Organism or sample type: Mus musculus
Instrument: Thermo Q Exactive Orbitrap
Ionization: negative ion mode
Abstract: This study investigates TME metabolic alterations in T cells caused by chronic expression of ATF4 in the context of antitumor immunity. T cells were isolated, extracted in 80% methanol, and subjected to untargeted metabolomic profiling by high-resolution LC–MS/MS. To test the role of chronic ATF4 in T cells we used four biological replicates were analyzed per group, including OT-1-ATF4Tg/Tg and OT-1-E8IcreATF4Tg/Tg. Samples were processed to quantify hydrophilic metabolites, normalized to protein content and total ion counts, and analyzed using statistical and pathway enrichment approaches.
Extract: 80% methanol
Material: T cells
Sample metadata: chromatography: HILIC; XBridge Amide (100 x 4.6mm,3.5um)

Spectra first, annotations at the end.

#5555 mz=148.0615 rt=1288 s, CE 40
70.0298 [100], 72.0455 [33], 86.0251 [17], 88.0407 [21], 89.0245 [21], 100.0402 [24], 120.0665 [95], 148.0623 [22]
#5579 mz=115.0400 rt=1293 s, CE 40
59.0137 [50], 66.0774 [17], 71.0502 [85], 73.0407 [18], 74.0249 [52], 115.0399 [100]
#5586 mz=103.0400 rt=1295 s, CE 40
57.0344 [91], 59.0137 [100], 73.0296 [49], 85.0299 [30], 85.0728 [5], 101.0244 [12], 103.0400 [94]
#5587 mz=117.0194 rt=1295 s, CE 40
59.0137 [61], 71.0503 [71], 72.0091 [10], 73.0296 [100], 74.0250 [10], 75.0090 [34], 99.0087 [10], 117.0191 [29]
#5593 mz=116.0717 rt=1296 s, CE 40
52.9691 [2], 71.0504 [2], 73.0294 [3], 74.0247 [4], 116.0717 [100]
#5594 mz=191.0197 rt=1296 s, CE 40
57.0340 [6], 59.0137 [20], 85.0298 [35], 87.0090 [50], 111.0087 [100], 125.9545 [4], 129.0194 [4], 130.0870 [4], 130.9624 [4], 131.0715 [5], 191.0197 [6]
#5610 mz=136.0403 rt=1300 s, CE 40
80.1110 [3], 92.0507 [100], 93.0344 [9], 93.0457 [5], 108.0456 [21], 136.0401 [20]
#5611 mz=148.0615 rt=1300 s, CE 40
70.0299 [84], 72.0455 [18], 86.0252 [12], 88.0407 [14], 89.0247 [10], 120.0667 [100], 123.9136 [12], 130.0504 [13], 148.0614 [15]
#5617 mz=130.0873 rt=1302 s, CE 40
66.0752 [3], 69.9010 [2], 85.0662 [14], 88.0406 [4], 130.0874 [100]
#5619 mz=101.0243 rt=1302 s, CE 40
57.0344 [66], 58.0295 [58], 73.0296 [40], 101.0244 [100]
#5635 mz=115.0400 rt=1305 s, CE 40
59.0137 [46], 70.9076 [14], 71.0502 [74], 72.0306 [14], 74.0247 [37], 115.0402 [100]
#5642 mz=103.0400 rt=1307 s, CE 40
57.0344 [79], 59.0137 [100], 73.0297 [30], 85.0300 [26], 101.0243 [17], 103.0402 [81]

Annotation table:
5555 (148.0615): The ion is C5H10NO4-.
Fragment ions: 148.0623 precursor | 120.0665 C4H10NO3- loss of CO | 100.0402 C4H6NO2- loss of CH4O2 | 89.0245 C3H5O3- loss of C2H5NO | 88.0407 C3H6NO2- loss of C2H4O2 | 86.0251 C3H4NO2- loss of C2H6O2 | 72.0455 C3H6NO- loss of C2H4O3 | 70.0298 C3H4NO- loss of C2H6O3
5579 (115.0400): C5H7O3-; most likely C5H8O3 as [M-H]-. No structure assigned.
Fragment ions: 115.0399 precursor | 71.0502 C4H7O- loss of CO2 | 59.0137 C2H3O2- loss of C3H4O
Chance of each structure for C5H8O3 [M-H]-: Levulinic acid, CC(=O)CCC(=O)O (0.27) | 5-oxopentanoate, O=CCCCC(=O)O (0.12) | 3-hydroxypent-3-enoic acid, CC=C(O)CC(=O)O (0.05) | other (0.56)
5586 (103.0400): The ion is C4H7O3-.
Fragment ions: 103.0400 precursor | 85.0299 C4H5O2- loss of H2O | 73.0296 C3H5O2- loss of CH2O | 59.0137 C2H3O2- loss of C2H4O | 57.0344 C3H5O- loss of CH2O2
5587 (117.0194): The ion is C4H5O4-.
Fragment ions: 117.0191 precursor | 99.0087 C4H3O3- loss of H2O | 75.0090 C2H3O3- loss of C2H2O | 73.0296 C3H5O2- loss of CO2 | 59.0137 C2H3O2- loss of C2H2O2
5593 (116.0717): The ion is C5H10NO2-.
Fragment ions: 116.0717 precursor | 74.0247 C2H4NO2- loss of C3H6 | 73.0294 C3H5O2- loss of C2H5N | 71.0504 C4H7O- loss of CH3NO
5594 (191.0197): Neutral formula C6H8O7 ([M-H]-); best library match Citric acid, SMILES O=C(O)CC(O)(CC(=O)O)C(=O)O. Class: Carboxylic acids and derivatives.
Fragment ions: 191.0197 precursor | 129.0194 C5H5O4- loss of CH2O3 | 111.0087 C5H3O3- loss of CH4O4 | 87.0090 C3H3O3- loss of C3H4O4 | 85.0298 C4H5O2- loss of C2H2O5 | 59.0137 C2H3O2- acetate or sugar cross-ring ion | 57.0340 C3H5O- loss of C3H2O6
5610 (136.0403): C7H6NO2-; most likely C7H7NO2 as [M-H]-. No structure assigned.
Fragment ions: 136.0401 precursor | 108.0456 C6H6NO- loss of CO | 93.0344 C6H5O- loss of HNCO | 92.0507 C6H6N- loss of CO2
Chance of each structure for C7H7NO2 [M-H]-: 2-Aminobenzoic acid, Nc1ccccc1C(=O)O (0.05) | N-hydroxy-N-phenylformamide, O=CN(O)c1ccccc1 (0.03) | 4-aminobenzoic acid, Nc1ccc(C(=O)O)cc1 (0.03) | other (0.89)
5611 (148.0615): The ion is C5H10NO4-.
Fragment ions: 148.0614 precursor | 130.0504 C5H8NO3- loss of H2O | 120.0667 C4H10NO3- loss of CO | 89.0247 C3H5O3- loss of C2H5NO | 88.0407 C3H6NO2- loss of C2H4O2 | 86.0252 C3H4NO2- loss of C2H6O2 | 72.0455 C3H6NO- loss of C2H4O3 | 70.0299 C3H4NO- loss of C2H6O3
5617 (130.0873): The ion is C6H12NO2-.
Fragment ions: 130.0874 precursor | 88.0406 C3H6NO2- loss of C3H6 | 85.0662 C5H9O- loss of CH3NO
5619 (101.0243): C4H5O3-; most likely C4H6O3 as [M-H]-. No structure assigned.
Fragment ions: 101.0244 precursor | 73.0296 C3H5O2- loss of CO | 57.0344 C3H5O- loss of CO2
Chance of each structure for C4H6O3 [M-H]-: 2-Oxobutyric acid, CCC(=O)C(=O)O (0.26) | Methylmalonic acid semialdehyde, CC(C=O)C(=O)O (0.07) | other (0.67)
5635 (115.0400): C5H7O3-; most likely C5H8O3 as [M-H]-. No structure assigned.
Fragment ions: 115.0402 precursor | 71.0502 C4H7O- loss of CO2 | 59.0137 C2H3O2- loss of C3H4O
Chance of each structure for C5H8O3 [M-H]-: 5-oxopentanoate, O=CCCCC(=O)O (0.28) | 3-hydroxypent-3-enoic acid, CC=C(O)CC(=O)O (0.09) | 4-hydroxypent-2-enoic acid, CC(O)C=CC(=O)O (0.03) | other (0.60)
5642 (103.0400): The ion is C4H7O3-.
Fragment ions: 103.0402 precursor | 85.0300 C4H5O2- loss of H2O | 73.0297 C3H5O2- loss of CH2O | 59.0137 C2H3O2- loss of C2H4O | 57.0344 C3H5O- loss of CH2O2
